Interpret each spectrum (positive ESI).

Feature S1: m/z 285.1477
107.0492	999 C7H7O+ (*Cc1cccc(O)c1)
133.0650	376 C9H9O+ (loss of C9H12O2)
147.0806	215 C10H11O+ (loss of C8H10O2)
159.0804	189 C11H11O+ (loss of C7H10O2)
121.0650	119 C8H9O+ (loss of C10H12O2)
108.0525	93
267.1375	85 C18H19O2+ (loss of H2O)
173.0963	50 C12H13O+ (loss of C6H8O2)
135.0804	49 C9H11O+ (loss of C9H10O2)
148.0842	31
145.0650	29 C10H9O+ (loss of C8H12O2)
134.0698	28
239.1797	26
105.0711	24
131.0871	23
119.0870	22
160.0858	19
161.0981	19
93.0707	18
95.0865	18
109.1023	16
81.0706	16
Assignment: Neutral formula C18H22O4 ([M+H-H2O]+); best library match Enterodiol, SMILES OCC(Cc1cccc(O)c1)C(CO)Cc1cccc(O)c1. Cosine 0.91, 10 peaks. RT 195 s.

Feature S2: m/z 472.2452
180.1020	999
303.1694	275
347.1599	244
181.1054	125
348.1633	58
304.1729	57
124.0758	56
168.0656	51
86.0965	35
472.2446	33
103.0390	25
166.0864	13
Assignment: Not annotated. RT 196 s.

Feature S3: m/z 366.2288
267.1739	999 C19H23O+ (loss of CH9NO4)
331.1899	400 C20H27O4+ (loss of H2O + NH3)
285.1843	278 C19H25O2+ (loss of CH7NO3)
211.1119	258
268.1774	251
59.0496	221 C3H7O+
313.1790	220 C20H25O3+ (loss of 2 H2O + NH3)
209.1329	102
126.0220	94
332.1929	93
249.1637	79 C19H21+ (loss of CH11NO5)
286.1875	68
117.0911	63 C6H13O2+
95.0856	62 C7H11+
314.1830	53
121.1013	51 C9H13+
187.1120	50 C13H15O+ (loss of C7H17NO4)
173.0961	48 C12H13O+ (loss of C8H19NO4)
212.1155	45
303.1943	44 C19H27O3+ (loss of CH5NO2)
177.1639	43 C13H21+ (loss of C7H11NO5)
81.0699	42 C6H9+
Assignment: Ion C20H32NO5+, likely [M+NH4]+ of C20H28O5; structure open. Estimated probability 0.94. RT 199 s.

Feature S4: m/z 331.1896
267.1739	999 C19H23O+ (loss of CH2O2 + H2O)
211.1119	461 C15H15O+ (loss of C5H12O3)
285.1842	434 C19H25O2+ (loss of CH2O2)
268.1772	271
257.1649	221
331.1908	217 precursor
209.1329	179 C16H17+ (loss of C4H10O4)
286.1877	114
249.1634	113 C19H21+ (loss of CH6O4)
95.0842	103
313.1796	98 C20H25O3+ (loss of H2O)
269.1896	97 C19H25O+ (loss of CH2O3)
173.0961	95 C12H13O+ (loss of C8H14O3)
212.1153	94
187.1122	84 C13H15O+ (loss of C7H12O3)
211.1457	82
81.0688	81
315.1955	78
107.0843	77
147.0806	73 C10H11O+ (loss of C10H16O3)
301.1540	71
133.1013	62 C10H13+ (loss of C10H14O4)
Assignment: The ion is C20H27O4+. Class: Prenol lipids. Estimated probability 1.00. RT 199 s.

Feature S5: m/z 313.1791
267.1738	999 C19H23O+ (loss of CH2O2)
211.1118	415 C15H15O+ (loss of C5H10O2)
268.1773	271
209.1326	116 C16H17+ (loss of C4H8O3)
173.0963	110 C12H13O+ (loss of C8H12O2)
313.1791	101 precursor
147.0806	99 C10H11O+ (loss of C10H14O2)
187.1119	97 C13H15O+ (loss of C7H10O2)
249.1638	91 C19H21+ (loss of CH2O2 + H2O)
212.1151	77
269.1892	67 C19H25O+ (loss of CO2)
95.0855	63 C7H11+
225.1274	59 C16H17O+ (loss of C4H8O2)
197.0962	54 C14H13O+ (loss of C6H12O2)
81.0700	45 C6H9+
107.0855	44 C8H11+
143.0858	38
169.1037	36
109.1012	35
161.0965	33
199.1151	32
145.1013	32
Assignment: The ion is C20H25O3+. Estimated probability 1.00. RT 199 s.

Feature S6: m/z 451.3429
99.0804	999 C6H11O+
81.0700	576 C6H9+
271.2050	342
379.2994	329 C27H39O+ (loss of H8O4)
397.3102	283 C27H41O2+ (loss of 3 H2O)
253.1951	251
109.1014	149 C8H13+
107.0855	146 C8H11+
95.0855	134 C7H11+
159.1171	123 C12H15+
145.1012	112 C11H13+
93.0700	106 C7H9+
361.2880	97 C27H37+ (loss of H10O5)
380.3033	97
133.1030	91
86.0973	84
272.2127	84
147.1190	83
255.2141	82
173.1348	80
119.0869	80
100.0849	76
Assignment: Ion C27H47O5+, likely [M+H]+ of C27H46O5; structure open. Class: Steroids and steroid derivatives. Estimated probability 0.92. RT 201 s.

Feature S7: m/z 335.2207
289.2155	999 C19H29O2+ (loss of CH2O2)
271.2050	620 C19H27O+ (loss of CH2O2 + H2O)
95.0855	305 C7H11+
93.0698	293 C7H9+
253.1949	272 C19H25+ (loss of CH6O4)
317.2101	261 C20H29O3+ (loss of H2O)
147.1170	257 C11H15+ (loss of C9H16O4)
299.1994	250 C20H27O2+ (loss of 2 H2O)
109.1013	247 C8H13+
121.1014	228 C9H13+
290.2191	208
149.1326	208 C11H17+ (loss of C9H14O4)
107.0855	191 C8H11+
135.1169	187 C10H15+
133.1013	184 C10H13+
209.1326	184
159.1168	183 C12H15+ (loss of C8H16O4)
81.0700	182 C6H9+
126.0221	171
207.1383	167 C13H19O2+ (loss of C7H12O2)
193.1225	164 C12H17O2+ (loss of C8H14O2)
229.1948	150 C17H25+ (loss of C3H6O4)
Assignment: Ion C20H31O4+, likely [M+H]+ of C20H30O4; structure open. Estimated probability 0.94. RT 202 s.
Candidates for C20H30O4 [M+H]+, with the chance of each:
- Agathic acid, C=C1CCC2C(C)(C(=O)O)CCCC2(C)C1CCC(C)=CC(=O)O 17%
- C=CC1(C)CC(O)C2(CCC3C(C)(C(=O)O)CCCC3(C)C2=O)C1 11%
- CC1(C(=O)O)CCCC2(C)C3CCC4CC3(CCC12)CC4C(=O)O 7%
- something else 65%

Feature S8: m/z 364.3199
364.3209	999 precursor
91.0542	385 C7H7+
267.1739	225
272.2579	141 C16H34NO2+ (loss of C7H8)
331.1898	111
58.0656	94 C3H8N+
256.2632	56 C16H34NO+ (loss of C7H8O)
285.1844	56
211.1119	53
313.1788	50
254.2474	47 C16H32NO+ (loss of C7H10O)
126.0222	45
95.0854	39 C7H11+
81.0700	36 C6H9+
273.2612	30
92.0575	29
329.2159	28
69.0701	26 C5H9+
301.1801	26
109.1012	25 C8H13+
107.0857	25 C8H11+
209.1336	22
Assignment: The ion is C23H42NO2+. Estimated probability 0.96. RT 203 s.
Candidates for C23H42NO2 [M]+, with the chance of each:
- benzoxonium chloride, CCCCCCCCCCCC[N+](CCO)(CCO)Cc1ccccc1 6%
- C[N+](C)(CCCCCCCCCCCCC(O)CO)Cc1ccccc1 (in silico) 6%
- something else 88%

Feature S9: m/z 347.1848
267.1739	999 C19H23O+ (loss of CH4O4)
201.0913	742 C13H13O2+ (loss of C7H14O3)
329.1746	467 C20H25O4+ (loss of H2O)
331.1896	400
285.1839	338 C19H25O2+ (loss of CH2O3)
107.0856	226 C8H11+
283.1690	221 C19H23O2+ (loss of CH2O2 + H2O)
211.1118	213 C15H15O+ (loss of C5H12O4)
313.1795	185
330.1827	147 C20H26O4+•
126.0236	132
301.1796	128 C19H25O3+ (loss of CH2O2)
95.0855	116 C7H11+
147.1169	116 C11H15+
109.1026	115
268.1816	113 C19H24O+•
81.0700	109 C6H9+
202.0947	109
209.1333	105 C16H17+ (loss of C4H10O5)
303.1997	102
145.1031	99
161.0595	97 C10H9O2+ (loss of C10H18O3)
Assignment: The ion is C20H27O5+. Estimated probability 1.00. RT 207 s.

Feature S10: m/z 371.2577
353.2472	999 C24H33O2+ (loss of H2O)
371.2579	866 precursor
355.2630	640
211.1484	508 C16H19+ (loss of C8H16O3)
353.1756	438
159.1169	413 C12H15+
354.2498	351
95.0855	339 C7H11+
107.0856	336 C8H11+
335.2368	320 C24H31O+ (loss of 2 H2O)
147.1170	313 C11H15+
119.0856	265 C9H11+
145.1013	265 C11H13+
81.0700	264 C6H9+
247.1691	250 C16H23O2+ (loss of C8H12O)
157.1012	243 C12H13+
133.1031	241
199.1491	220 C15H19+ (loss of C9H16O3)
213.1641	219 C16H21+ (loss of C8H14O3)
109.1013	215 C8H13+
121.1015	211 C9H13+
105.0700	201 C8H9+
Assignment: Formula only (level 4): ion C24H35O3+; adduct uncertain. RT 209 s.

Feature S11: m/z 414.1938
151.0755	999 C9H11O2+
126.0221	422 C2H8NO3S+
191.1070	205 C12H15O2+
264.1259	184 C11H22NO4S+ (loss of C9H10O2)
152.0788	111
276.1264	103 C12H22NO4S+ (loss of C8H10O2)
109.1015	92 C8H13+
289.1795	89 C18H25O3+ (loss of C2H7NO3S)
95.0855	84 C7H11+
163.0754	76 C10H11O2+
123.1171	75 C9H15+
69.0708	72 C5H9+
81.0700	71 C6H9+
139.1121	65 C9H15O+
107.0868	62
99.0806	59 C6H11O+
271.1740	54 C15H27O2S+ (loss of C5H5NO4)
121.1016	54 C9H13+
145.1034	52
159.1168	52 C12H15+
397.3116	51
177.0912	46 C11H13O2+
Assignment: Ion C20H32NO6S+, likely [M+H]+ of C20H31NO6S; structure open. Class: Benzopyrans. Estimated probability 0.96. RT 210 s.
Candidates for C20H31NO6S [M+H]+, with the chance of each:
- Cc1c(O)cc2c(c1C)OC(C)(CCCC(C)C(=O)NCCS(=O)(=O)O)CC2 (in silico) 21%
- something else 79%

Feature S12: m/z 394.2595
267.1740	999 C19H23O+ (loss of C3H13NO4)
331.1905	899 C20H27O4+ (loss of C2H9NO)
285.1841	347 C19H25O2+ (loss of C3H11NO3)
313.1801	229 C20H25O3+ (loss of C2H11NO2)
268.1776	225
109.1014	221 C8H13+
211.1118	220 C15H15O+ (loss of C7H21NO4)
269.1906	208 C19H25O+ (loss of C3H11NO4)
81.0701	205 C6H9+
126.0225	205
332.1932	203
95.0866	194 C7H11+
107.0866	172 C8H11+
93.0709	155 C7H9+
86.0972	152
120.0824	135
315.1994	133
139.1134	122
121.1023	121 C9H13+
209.1353	120
159.1184	104
377.2893	98
Assignment: The ion is C22H36NO5+. Estimated probability 0.99. RT 211 s.

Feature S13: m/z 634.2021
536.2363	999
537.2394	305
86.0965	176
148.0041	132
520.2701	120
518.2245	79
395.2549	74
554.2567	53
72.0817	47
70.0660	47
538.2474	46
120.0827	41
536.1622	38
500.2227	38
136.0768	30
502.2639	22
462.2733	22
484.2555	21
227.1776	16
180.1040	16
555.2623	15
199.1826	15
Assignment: Unassigned. RT 211 s.

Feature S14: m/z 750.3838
159.0916	999 C10H11N2+
120.0809	861 C8H10N+
320.1237	698
301.1535	643
263.1023	636 C13H15N2O4+
86.0965	619 C5H12N+
318.1805	498 C17H24N3O3+
235.1076	223 C12H15N2O3+
405.2133	207
144.0809	180 C10H10N+
387.2030	143
321.1333	140
143.1182	133 C7H15N2O+
160.0953	125
130.0668	124
217.0977	123 C12H13N2O2+
302.1573	123
132.0813	112 C9H10N+
433.2173	108
286.1445	95 C17H20NO3+
70.0661	92 C4H8N+
319.1902	86
Assignment: Ion C38H52N7O9+, likely [M+H]+ of C38H51N7O9; structure open. Estimated probability 0.96. RT 212 s.

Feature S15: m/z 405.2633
353.2474	999
351.2316	918 C24H31O2+ (loss of 3 H2O)
369.2427	704 C24H33O3+ (loss of 2 H2O)
371.2581	677
387.2519	625 C24H35O4+ (loss of H2O)
333.2200	621 C24H29O+ (loss of H8O4)
95.0856	586 C7H11+
209.1328	430 C16H17+ (loss of C8H20O5)
107.0856	419 C8H11+
85.0649	388 C5H9O+
93.0699	380 C7H9+
167.1430	367 C11H19O+
149.1326	355 C11H17+
335.2368	350
81.0700	345 C6H9+
109.1013	339 C8H13+
145.1013	338 C11H13+
211.1490	330 C16H19+ (loss of C8H18O5)
133.1018	319 C10H13+
352.2343	318
126.0236	316
227.1467	300
Assignment: Best formula C24H36O5 as [M+H]+; not identified further. RT 213 s.

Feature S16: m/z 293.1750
247.1690	999 C16H23O2+ (loss of CH2O2)
229.1587	316 C16H21O+ (loss of CH2O2 + H2O)
248.1725	211
151.1117	114 C10H15O+ (loss of C7H10O3)
95.0855	108 C7H11+ (loss of C10H14O4)
201.1640	99 C15H21+ (loss of C2H4O4)
109.1016	96 C8H13+ (loss of C9H12O4)
171.1165	84 C13H15+ (loss of C4H10O4)
211.1482	72 C16H19+ (loss of CH6O4)
81.0701	71 C6H9+
173.0963	66 C12H13O+ (loss of C5H12O3)
230.1624	62
219.1741	62 C15H23O+ (loss of C2H2O3)
119.0859	60 C9H11+ (loss of C8H14O4)
107.0855	59 C8H11+ (loss of C9H14O4)
123.0806	58 C8H11O+ (loss of C9H14O3)
145.1013	55 C11H13+ (loss of C6H12O4)
275.1680	54
133.1014	51 C10H13+ (loss of C7H12O4)
83.0862	41 C6H11+
159.1189	41
93.0708	41 C7H9+
Assignment: Ion C17H25O4+, likely [M+H]+ of C17H24O4; structure open. Estimated probability 0.97. RT 213 s.
Candidates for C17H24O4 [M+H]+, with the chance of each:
- Aquilarabietic acid K, CC1(C(=O)O)CCCC2(C)C3CCC(=O)CC3C(=O)CC12 40%
- CC1(C(=O)O)CCCC2(C)C1CCC13OC1C(=O)CCC23 6%
- CC1(C(=O)O)CCCC2(C)C1CCC1=CC(=O)CCC12O 5%
- something else 49%

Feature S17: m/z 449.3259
271.2049	999 C19H27O+ (loss of C8H18O4)
413.3051	546 C27H41O3+ (loss of 2 H2O)
107.0855	418 C8H11+
395.2950	384 C27H39O2+ (loss of 3 H2O)
81.0700	357 C6H9+
414.3461	353
253.1946	351
95.0855	308 C7H11+
159.1168	307 C12H15+
145.1013	280 C11H13+
273.2204	274 C19H29O+ (loss of C8H16O4)
99.0815	271 C6H11O+
147.1171	263 C11H15+
255.2105	258 C19H27+ (loss of C8H18O5)
161.1323	234 C12H17+
431.3723	233
109.1013	226 C8H13+
121.1014	199 C9H13+
119.0858	192 C9H11+
133.1014	192 C10H13+
126.0237	180
171.1193	177
Assignment: The ion is C27H45O5+. Class: Steroids and steroid derivatives. Estimated probability 1.00. RT 215 s.
Candidates, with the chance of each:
- CC(CCC(O)C(C)C1C(O)CC2C3C(O)CC4CC(O)CCC4(C)C3CCC21C)C(=O)O as [M+H-H2O]+ 17%
- CC(CCC(O)C(C)C1CCC2C3C(O)CC4CC(O)CCC4(C)C3CC(O)C12C)C(=O)O as [M+H-H2O]+ 9%
- CC1CCC(C(C)C2CCC3C4C(O)CC5CC(O)CCC5(C)C4CC(O)C23C)OC1=O as [M+H]+ 3%
- CC(CCC(O)C(C)C(=O)O)C1C(O)CC2C3C(O)CC4CC(O)CCC4(C)C3CCC21C as [M+H-H2O]+ 3%
- something else 68%

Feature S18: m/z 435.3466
399.3266	999 C27H43O2+ (loss of 2 H2O)
417.3367	907 C27H45O3+ (loss of H2O)
81.0700	766 C6H9+
145.1015	635 C11H13+
109.1013	576 C8H13+
159.1167	559 C12H15+
99.0805	552 C6H11O+
255.2105	548
107.0855	514 C8H11+
273.2205	484 C19H29O+ (loss of C8H18O3)
95.0856	468 C7H11+
271.2057	432
121.1014	412 C9H13+
400.3292	409
161.1325	405 C12H17+
130.0655	401
119.0859	379 C9H11+
69.0701	365 C5H9+
147.1171	357 C11H15+
133.1017	350 C10H13+
135.1170	328 C10H15+
149.0237	306 C8H5O3+
Assignment: Level 4: C27H47O4+. RT 216 s.

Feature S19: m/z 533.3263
462.2674	999 C26H40NO4S+ (loss of H9NO3)
126.0221	762 C2H8NO3S+
337.2524	483
463.2704	325
85.0285	299
410.2901	268
319.2415	263
480.2776	248 C26H42NO5S+ (loss of 2 H2O + NH3)
209.1329	220
227.1433	199 C16H19O+
121.1027	172
213.1640	165 C16H21+
249.1849	163
338.2555	160
144.1023	157
107.0867	152 C8H11+
208.0672	148 C10H12N2OS+•
159.1168	146 C12H15+
60.0812	133
95.0856	130 C7H11+
498.2908	127 C26H44NO6S+ (loss of H2O + NH3)
147.1168	112 C11H15+
Assignment: C26H45NO7S, [M+NH4]+: Taurocholic acid or an isomer (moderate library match). S(=O)(=O)(O)CCNC(=O)CCC(C)C1CCC2C3C(O)CC4CC(O)CCC4(C)C3CC(O)C12C. RT 216 s.

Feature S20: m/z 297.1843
209.1326	999 C16H17+ (loss of C4H8O2)
251.1791	800 C19H23+ (loss of CH2O2)
297.1841	488 precursor
210.1360	218
252.1824	196
173.1326	162 C13H17+ (loss of C7H8O2)
111.0441	86 C6H7O2+ (loss of C14H18)
167.0856	82 C13H11+ (loss of C7H14O2)
237.1274	79 C17H17O+ (loss of C3H8O)
147.1170	61 C11H15+ (loss of C9H10O2)
181.1011	57 C14H13+ (loss of C6H12O2)
113.0597	56 C6H9O2+ (loss of C14H16)
187.1484	50 C14H19+ (loss of C6H6O2)
197.1328	47 C15H17+ (loss of C5H8O2)
143.0857	44 C11H11+ (loss of C9H14O2)
125.0598	44 C7H9O2+ (loss of C13H16)
279.1743	40
95.0491	37
169.1012	37
131.0857	34
211.1492	32
195.1168	30
Assignment: Ion C20H25O2+, likely [M+H]+ of C20H24O2; structure open. Estimated probability 0.95. RT 216 s.
Candidates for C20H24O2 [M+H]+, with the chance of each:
- CC(C)c1ccc2c(c1)CCC1C3=C(CCC21C)C(=O)OC3 44%
- something else 56%

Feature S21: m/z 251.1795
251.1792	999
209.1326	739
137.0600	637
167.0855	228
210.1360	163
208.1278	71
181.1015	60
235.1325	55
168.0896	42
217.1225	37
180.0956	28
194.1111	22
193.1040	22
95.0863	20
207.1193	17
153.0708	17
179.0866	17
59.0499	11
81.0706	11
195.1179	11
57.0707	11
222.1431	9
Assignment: No confident match or formula. RT 217 s.

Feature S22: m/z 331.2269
161.1326	999 C12H17+ (loss of C9H14O3)
287.2043	990
269.1938	974
81.0700	875 C6H9+
285.1847	808 C19H25O2+ (loss of C2H6O)
313.2208	786
109.1014	755 C8H13+
267.1785	746
95.0855	726 C7H11+
331.2301	725 precursor
126.0236	718
315.1960	692 C20H27O3+ (loss of CH4)
159.1172	661 C12H15+ (loss of C9H16O3)
121.1028	601
147.1169	598 C11H15+ (loss of C10H16O3)
167.0724	577
133.1014	559 C10H13+ (loss of C11H18O3)
107.0856	556 C8H11+
145.1013	506 C11H13+ (loss of C10H18O3)
119.0855	500 C9H11+
137.0599	489 C8H9O2+ (loss of C13H22O)
231.1379	486 C15H19O2+ (loss of C6H12O)
Assignment: The ion is C21H31O3+. Estimated probability 1.00. RT 220 s.

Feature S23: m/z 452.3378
371.2579	999 C24H35O3+ (loss of C2H11NO2)
107.0868	800
355.2693	729
147.1170	662 C11H15+
159.1187	646
389.2769	639
145.1013	623 C11H13+
81.0700	614 C6H9+
110.0716	614
95.0865	596 C7H11+
133.1017	586 C10H13+
353.2467	580 C24H33O2+ (loss of C2H13NO3)
109.1014	578 C8H13+
213.1640	572 C16H21+
121.1027	542
161.1327	538 C12H17+
99.0813	443 C6H11O+
199.1510	428
119.0870	424
105.0711	412
93.0708	407 C7H9+
173.1347	353
Assignment: The ion is C26H46NO5+. Estimated probability 0.99. RT 220 s.

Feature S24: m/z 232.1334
204.1384	999 C13H18NO+ (loss of CO)
205.1418	188
232.1330	132 precursor
176.1070	118 C11H14NO+ (loss of C3H4O)
189.1149	66
134.0618	34
162.0932	34
204.1119	30
72.0813	22
86.0970	15
161.0848	15
175.1010	13
159.1058	12
Assignment: The ion is C14H18NO2+. Estimated probability 1.00. RT 221 s.

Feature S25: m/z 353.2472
353.2479	999 precursor
335.2367	259 C24H31O+ (loss of H2O)
159.1171	214 C12H15+ (loss of C12H18O2)
81.0700	176 C6H9+
157.1010	169 C12H13+ (loss of C12H20O2)
145.1013	161 C11H13+
95.0855	146 C7H11+
211.1484	143 C16H19+ (loss of C8H14O2)
107.0856	139 C8H11+
147.1174	137 C11H15+
199.1514	128
119.0856	128 C9H11+
197.1328	126 C15H17+ (loss of C9H16O2)
93.0699	121 C7H9+
227.1427	113 C16H19O+ (loss of C8H14O)
121.1011	112 C9H13+
185.1326	109 C14H17+ (loss of C10H16O2)
209.1358	108
135.1171	103 C10H15+
105.0700	103 C8H9+
109.1014	102 C8H13+
161.1348	101
Assignment: The ion is C24H33O2+. Class: Steroids and steroid derivatives. May be an in-source fragment. Estimated probability 0.99. RT 222 s.

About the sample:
Organism: Mus musculus
Mass spectrometer: Q-Exactive
Preparation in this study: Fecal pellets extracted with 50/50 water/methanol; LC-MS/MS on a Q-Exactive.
This injection: treatment: room air control; material: feces; genotype: LDLR knockout; setting: On counter; time: collection 2; dose: 8 weeks; extract: 50/50 water/methanol; cage: 3; medium: high-fat diet; latitude and longitude as deposited: 32.84 N, 117.26 W
Title: Mouse Fecal Metabolites
Keywords: Mouse, Fecal, Feces
